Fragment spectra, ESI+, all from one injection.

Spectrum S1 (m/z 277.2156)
55.0548:10[C4H7+] 67.0546:13[C5H7+] 69.0339:13[C4H5O+] 69.0703:49[C5H9+] 71.0495:11[C4H7O+] 81.0701:44[C6H9+] 83.0858:13[C6H11+] 85.0649:12[C5H9O+] 93.0700:34[C7H9+] 95.0856:57[C7H11+] 99.0442:15[C5H7O2+] 105.0700:13[C8H9+] 107.0856:61[C8H11+] 109.0649:15[C7H9O+] 109.1013:34[C8H13+] 111.1170:11[C8H15+] 119.0856:17[C9H11+] 121.1012:92 123.0805:36 123.1168:8[C9H15+] 125.0962:64 133.1013:20 135.1168:33 137.0963:8[C9H13O+] 137.1324:18[C10H17+] 139.1118:10[C9H15O+] 145.1014:9[C11H13+] 147.1170:9[C11H15+] 149.1327:36[C11H17+] 159.1172:11[C12H15+] 161.1327:12[C12H17+] 171.1381:21[C10H19O2+] 177.1639:100[C13H21+] 201.1638:15[C15H21+ (loss of C3H8O2)] 259.2054:12[C18H27O+ (loss of H2O)] 277.2156:26[C18H29O2+ precursor]
Interpretation: Composition C18H29O2+; not identified further. Elutes at 268 s.

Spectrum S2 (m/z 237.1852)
67.0546:18[C5H7+] 69.0339:12[C4H5O+] 69.0703:13[C5H9+] 71.0495:46[C4H7O+] 79.0546:10[C6H7+] 81.0701:44[C6H9+] 91.0543:65[C7H7+] 93.0700:22[C7H9+] 95.0856:28[C7H11+] 97.0649:10[C6H9O+] 99.0805:17[C6H11O+] 105.0699:26[C8H9+] 107.0856:36[C8H11+] 109.0649:31[C7H9O+] 109.1013:36[C8H13+] 119.0857:14[C9H11+] 121.1012:24 123.0807:9 123.1169:20[C9H15+] 125.0961:12 127.1118:78[C8H15O+] 131.0856:13 133.1012:49 135.1167:11 139.1119:9[C9H15O+ (loss of C6H10O)] 143.1068:13[C8H15O2+ (loss of C7H10)] 145.1014:30 151.1119:100[C10H15O+ (loss of C5H10O)] 155.1067:30[C9H15O2+ (loss of C6H10)] 159.1168:13[C12H15+ (loss of C3H10O2)] 177.1642:10[C13H21+ (loss of C2H4O2)] 191.0853:10 201.1640:15[C15H21+ (loss of 2 H2O)] 219.1172:17 219.1747:13[C15H23O+ (loss of H2O)] 237.1849:26[C15H25O2+ precursor]
Interpretation: Composition C15H25O2+; not identified further. Elutes at 268 s.

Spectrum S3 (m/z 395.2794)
69.0338:15[C4H5O+] 71.0495:19[C4H7O+] 81.0702:17[C6H9+] 85.0649:15[C5H9O+] 93.0699:18[C7H9+] 95.0857:18[C7H11+] 99.0441:31[C5H7O2+] 99.0805:14[C6H11O+] 107.0856:26[C8H11+] 109.0649:16[C7H9O+] 109.1014:19[C8H13+] 111.0805:11[C7H11O+] 119.0856:14[C9H11+] 121.1012:19 123.0804:22 125.0962:100 127.0753:12[C7H11O2+] 127.1118:33[C8H15O+] 133.1012:16 135.0806:13[C9H11O+] 141.0911:14[C8H13O2+] 145.1012:11[C11H13+] 147.1167:15[C11H15+] 149.0962:20[C10H13O+] 151.1117:14[C10H15O+] 153.0912:11[C9H13O2+] 155.1068:21[C9H15O2+] 163.1118:16[C11H15O+] 165.1276:20[C11H17O+] 189.1274:23[C13H17O+] 193.1588:14[C13H21O+] 207.1383:14[C13H19O2+] 209.1534:11[C13H21O2+] 221.1537:16[C14H21O2+] 359.2588:18[C23H35O3+ (loss of 2 H2O)] 377.2694:15[C23H37O4+ (loss of H2O)]
Interpretation: Composition C23H39O5+; not identified further. Elutes at 270 s.

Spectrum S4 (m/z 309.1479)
91.0543:12[C7H7+] 103.0542:8[C8H7+] 105.0699:23[C8H9+] 107.0492:66[C7H7O+] 117.0700:10[C9H9+] 119.0491:9[C8H7O+] 121.0648:9[C8H9O+] 129.0699:9[C10H9+] 130.0414:10[C9H6O+•] 131.0493:19[C9H7O+] 131.0856:12[C10H11+] 133.0648:71[C9H9O+] 137.0598:81[C8H9O2+] 147.0441:26[C9H7O2+] 147.0805:24[C10H11O+] 149.0599:11[C9H9O2+] 157.0651:18[C11H9O+] 157.1012:10[C12H13+] 161.0599:48[C10H9O2+] 162.0677:86[C10H10O2+•] 163.0755:20[C10H11O2+] 171.0806:12[C12H11O+] 175.0754:12[C11H11O2+] 185.0962:27[C13H13O+] 187.0755:10[C12H11O2+] 201.0912:10[C13H13O2+] 207.0806:14[C15H11O+] 213.0911:8[C14H13O2+ (loss of C6H8O)] 229.0860:25[C14H13O3+ (loss of C6H8)] 235.0755:58[C16H11O2+ (loss of C4H10O)] 249.1276:18[C18H17O+ (loss of C2H4O2)] 252.0786:7 255.1016:21[C16H15O3+ (loss of C4H6)] 267.1013:26[C17H15O3+ (loss of C3H6)] 277.1220:24[C19H17O2+ (loss of CH4O)] 309.1480:100[C20H21O3+ precursor]
Interpretation: Composition C20H21O3+; not identified further. Elutes at 270 s.

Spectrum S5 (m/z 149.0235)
65.0390:3[C5H5+ (loss of C3O3)] 79.0180:1 79.0545:2 81.0699:1 86.0063:1 86.0258:2 91.0544:3 93.0334:2[C6H5O+ (loss of C2O2)] 93.0700:6 95.0311:2 105.0700:4 105.9631:1 107.0492:1 107.0856:5 111.0441:2 121.0285:21[C7H5O2+ (loss of CO)] 121.0646:2 121.1013:4 122.0193:2 122.0319:1 123.9644:1 124.9680:1 131.0857:4 149.0235:100[C8H5O3+ precursor]
Interpretation: Composition C8H5O3+; not identified further. Elutes at 272 s.

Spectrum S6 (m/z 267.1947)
55.0548:13[C4H7+] 57.0341:12[C3H5O+] 57.0704:17[C4H9+] 67.0546:19[C5H7+] 69.0703:17[C5H9+] 71.0495:22[C4H7O+] 79.0545:13[C6H7+] 81.0701:38[C6H9+] 85.0650:18[C5H9O+] 91.0542:10[C7H7+] 93.0700:26[C7H9+] 95.0492:13[C6H7O+] 95.0857:32[C7H11+] 97.0649:13[C6H9O+] 99.0441:15[C5H7O2+] 99.0806:10[C6H11O+] 105.0700:14[C8H9+] 107.0857:25[C8H11+] 109.0649:29[C7H9O+] 109.1014:20[C8H13+] 111.0806:13[C7H11O+] 119.0857:13[C9H11+] 121.1012:23 123.0805:38 133.1013:16 135.1169:14 137.0960:12[C9H13O+] 145.1011:10[C11H13+] 147.1171:15[C11H15+] 149.0963:12[C10H13O+] 189.1276:10[C13H17O+ (loss of C3H10O2)] 209.1174:24[C12H17O3+ (loss of C4H10)] 231.1388:11 249.1483:16 249.1850:100[C16H25O2+ (loss of H2O)] 267.1954:91[C16H27O3+ precursor]
Interpretation: C16H27O3+; most likely C16H26O3 as [M+H]+. No structure assigned. Elutes at 273 s.
Possible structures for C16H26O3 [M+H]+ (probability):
- 9-(5-propylfuran-2-yl)nonanoic acid, CCCc1ccc(CCCCCCCCC(=O)O)o1 (0.24)
- 5-Butyl-2-furanoctanoic acid, CCCCc1ccc(CCCCCCCC(=O)O)o1 (0.13)
- other (0.63)

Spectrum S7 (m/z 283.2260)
57.0704:19[C4H9+] 67.0547:27[C5H7+] 69.0703:32[C5H9+] 71.0495:35[C4H7O+] 71.0859:35[C5H11+] 79.0546:19[C6H7+] 81.0701:74[C6H9+] 83.0857:35[C6H11+] 85.0650:19[C5H9O+] 93.0700:34[C7H9+] 95.0856:100[C7H11+] 97.0648:22[C6H9O+] 97.1013:19[C7H13+] 99.0441:29 99.0805:33[C6H11O+] 107.0856:42[C8H11+] 109.0648:17 109.1013:62[C8H13+] 111.0806:18[C7H11O+] 119.0856:16[C9H11+] 121.1012:36 123.0807:20 123.1169:27[C9H15+] 125.0963:25 133.1013:18 135.1169:29 147.1167:15[C11H15+] 149.0963:18 149.1326:18[C11H17+] 159.1176:15 167.1066:16 229.1952:17[C17H25+ (loss of 3 H2O)] 242.2847:25 247.2057:30[C17H27O+ (loss of 2 H2O)] 265.1805:24 265.2161:94[C17H29O2+ (loss of H2O)]
Interpretation: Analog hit: FA 18:2;O | [M+H]+ | delta -14.0157 | -CH2. Ion C17H31O3+, neutral C17H30O3. The formula is firmer than the structure. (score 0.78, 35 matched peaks). Elutes at 275 s.

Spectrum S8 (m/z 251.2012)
55.0547:29[C4H7+] 57.0704:100[C4H9+] 59.0497:30[C3H7O+] 67.0546:42[C5H7+] 69.0703:22[C5H9+] 71.0860:22[C5H11+] 79.0544:38[C6H7+] 81.0701:63[C6H9+] 85.0649:26[C5H9O+] 93.0700:67[C7H9+] 95.0856:67[C7H11+] 99.0806:22[C6H11O+] 105.0698:31[C8H9+] 107.0856:68[C8H11+] 109.0649:34[C7H9O+] 109.1013:48[C8H13+] 111.0804:39[C7H11O+] 119.0856:26[C9H11+] 121.1014:48 123.0806:34 123.1171:31[C9H15+] 127.1119:66[C8H15O+] 131.0856:26[C10H11+] 133.1013:38 135.0808:27[C9H11O+] 135.1167:31 145.1012:26 147.1169:22[C11H15+] 149.0963:41[C10H13O+] 153.0915:22[C9H13O2+ (loss of C7H14)] 159.1171:23 175.1121:27 215.1804:25[C16H23+ (loss of 2 H2O)] 233.1544:39 233.1904:53[C16H25O+ (loss of H2O)] 251.2013:76[C16H27O2+ precursor]
Interpretation: Composition C16H27O2+; not identified further. Elutes at 276 s.

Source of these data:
Organism: Homo sapiens
Mass spectrometer: Q Exactive
Material: oral cavity
Extract: ethanol-water (9:1)
Method: C18 positive ESI, Q Exactive
Clinical group: healthy
Data set: Amerindians UrbanizationGradient
Tags: feces, urine, skin, urban
